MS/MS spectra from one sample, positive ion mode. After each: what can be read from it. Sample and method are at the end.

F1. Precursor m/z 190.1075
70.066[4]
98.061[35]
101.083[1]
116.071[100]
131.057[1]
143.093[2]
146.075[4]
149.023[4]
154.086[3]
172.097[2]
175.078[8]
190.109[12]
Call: Unknown. Observed at 6.1 min. Energy setting: 35.

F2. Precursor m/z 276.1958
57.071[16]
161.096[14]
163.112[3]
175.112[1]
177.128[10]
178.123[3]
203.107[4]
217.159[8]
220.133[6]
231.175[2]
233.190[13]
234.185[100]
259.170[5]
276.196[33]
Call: Ion formula C17H26NO2+; adduct and structure open. (p = 0.93). Observed at 6.1 min. Energy setting: 35.
Chance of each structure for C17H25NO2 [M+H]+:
CC(C)(C)c1cc(C2CC(=O)N2)cc(C(C)(C)C)c1O (in silico): 10%
3-(3,5-ditert-butyl-2-hydroxyphenyl)prop-2-enamide, CC(C)(C)c1cc(C=CC(N)=O)c(O)c(C(C)(C)C)c1: 3%
other: 87%
Annotated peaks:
m/z 276.196 C17H26NO2+ (precursor)
m/z 259.170 C17H23O2+ loss of NH3
m/z 234.185 C15H24NO+ loss of C2H2O
m/z 233.190 C16H25O+ loss of HNCO
m/z 220.133 C13H18NO2+ loss of C4H8
m/z 217.159 C15H21O+ loss of C2H5NO
m/z 177.128 C12H17O+ loss of C5H9NO
m/z 161.096 C11H13O+
m/z 57.071 C4H9+

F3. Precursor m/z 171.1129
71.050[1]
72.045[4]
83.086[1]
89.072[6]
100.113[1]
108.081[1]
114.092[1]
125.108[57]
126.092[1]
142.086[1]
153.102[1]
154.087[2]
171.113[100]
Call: Likely formula C8H14N2O2 ([M+H]+, ion C8H15N2O2+). (p = 0.85). Observed at 6.2 min. Energy setting: 35.
Annotated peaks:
m/z 171.113 C8H15N2O2+ (precursor)
m/z 154.087 C8H12NO2+ loss of NH3
m/z 125.108 C7H13N2+ loss of CH2O2
m/z 89.072 C3H9N2O+ loss of C5H6O
m/z 72.045 C3H6NO+ loss of C5H9NO

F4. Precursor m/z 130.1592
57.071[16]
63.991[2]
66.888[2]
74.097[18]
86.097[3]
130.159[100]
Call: Ion formula C8H20N+; adduct and structure open. Likely class: Organonitrogen compounds. (p = 1.00). Observed at 6.2 min. Energy setting: 35.
Annotated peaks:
m/z 130.159 C8H20N+ (precursor)
m/z 86.097 C5H12N+ loss of C3H8
m/z 74.097 C4H12N+ loss of C4H8
m/z 57.071 C4H9+ loss of C4H11N

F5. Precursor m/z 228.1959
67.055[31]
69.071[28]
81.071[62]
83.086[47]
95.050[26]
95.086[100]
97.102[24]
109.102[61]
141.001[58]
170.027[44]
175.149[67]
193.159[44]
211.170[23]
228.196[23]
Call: Ion formula C13H26NO2+; adduct and structure open. Likely class: Fatty Acyls. (p = 1.00). Observed at 6.2 min. Energy setting: 35.
Annotated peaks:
m/z 228.196 C13H26NO2+ (precursor)
m/z 211.170 C13H23O2+ loss of NH3
m/z 193.159 C13H21O+ loss of H2O + NH3
m/z 175.149 C13H19+ loss of 2 H2O + NH3
m/z 109.102 C8H13+
m/z 97.102 C7H13+
m/z 95.086 C7H11+
m/z 95.050 C6H7O+
m/z 83.086 C6H11+
m/z 81.071 C6H9+
m/z 69.071 C5H9+
m/z 67.055 C5H7+

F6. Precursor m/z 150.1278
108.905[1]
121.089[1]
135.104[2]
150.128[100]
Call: Ion formula C10H16N+; adduct and structure open. (p = 1.00). Observed at 6.2 min. Energy setting: 35.
Annotated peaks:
m/z 150.128 C10H16N+ (precursor)
m/z 135.104 C9H13N+•
m/z 121.089 C8H11N+•

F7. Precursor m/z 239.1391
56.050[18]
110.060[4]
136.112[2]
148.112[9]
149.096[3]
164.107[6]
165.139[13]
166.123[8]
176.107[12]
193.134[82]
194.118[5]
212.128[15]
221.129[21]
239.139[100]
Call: Ion formula C12H19N2O3+; adduct and structure open. (p = 0.98). Observed at 6.2 min. Energy setting: 35.
Annotated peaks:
m/z 239.139 C12H19N2O3+ (precursor)
m/z 221.129 C12H17N2O2+ loss of H2O
m/z 212.128 C11H18NO3+ loss of HCN
m/z 194.118 C11H16NO2+ loss of CH3NO
m/z 193.134 C11H17N2O+ loss of CH2O2
m/z 176.107 C11H14NO+ loss of CH5NO2
m/z 166.123 C10H16NO+ loss of C2H3NO2
m/z 165.139 C10H17N2+ loss of C2H2O3
m/z 164.107 C10H14NO+ loss of C2H5NO2
m/z 149.096 C10H13O+ loss of C2H6N2O2
m/z 148.112 C10H14N+ loss of C2H5NO3
m/z 110.060 C6H8NO+
m/z 56.050 C3H6N+

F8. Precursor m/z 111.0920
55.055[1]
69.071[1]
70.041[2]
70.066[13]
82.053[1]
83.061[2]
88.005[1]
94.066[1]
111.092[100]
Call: Ion formula C6H11N2+; adduct and structure open. (p = 1.00). Observed at 6.2 min. Energy setting: 35.
Annotated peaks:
m/z 111.092 C6H11N2+ (precursor)
m/z 94.066 C6H8N+ loss of NH3
m/z 83.061 C4H7N2+ loss of C2H4
m/z 70.066 C4H8N+ loss of C2H3N
m/z 69.071 C5H9+ loss of CH2N2
m/z 55.055 C4H7+ loss of C2H4N2

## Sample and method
Mass spectrometer: Q Exactive
Study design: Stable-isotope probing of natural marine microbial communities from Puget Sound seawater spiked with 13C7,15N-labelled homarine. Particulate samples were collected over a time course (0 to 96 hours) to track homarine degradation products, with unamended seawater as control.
Method: HILIC positive mode DDA
Run type: pooled QC
Run details: chromatography: HILIC; SeQuant ZIC- pHILIC (150 x 2.1mm,5um); material: Marine particulate matter
Project: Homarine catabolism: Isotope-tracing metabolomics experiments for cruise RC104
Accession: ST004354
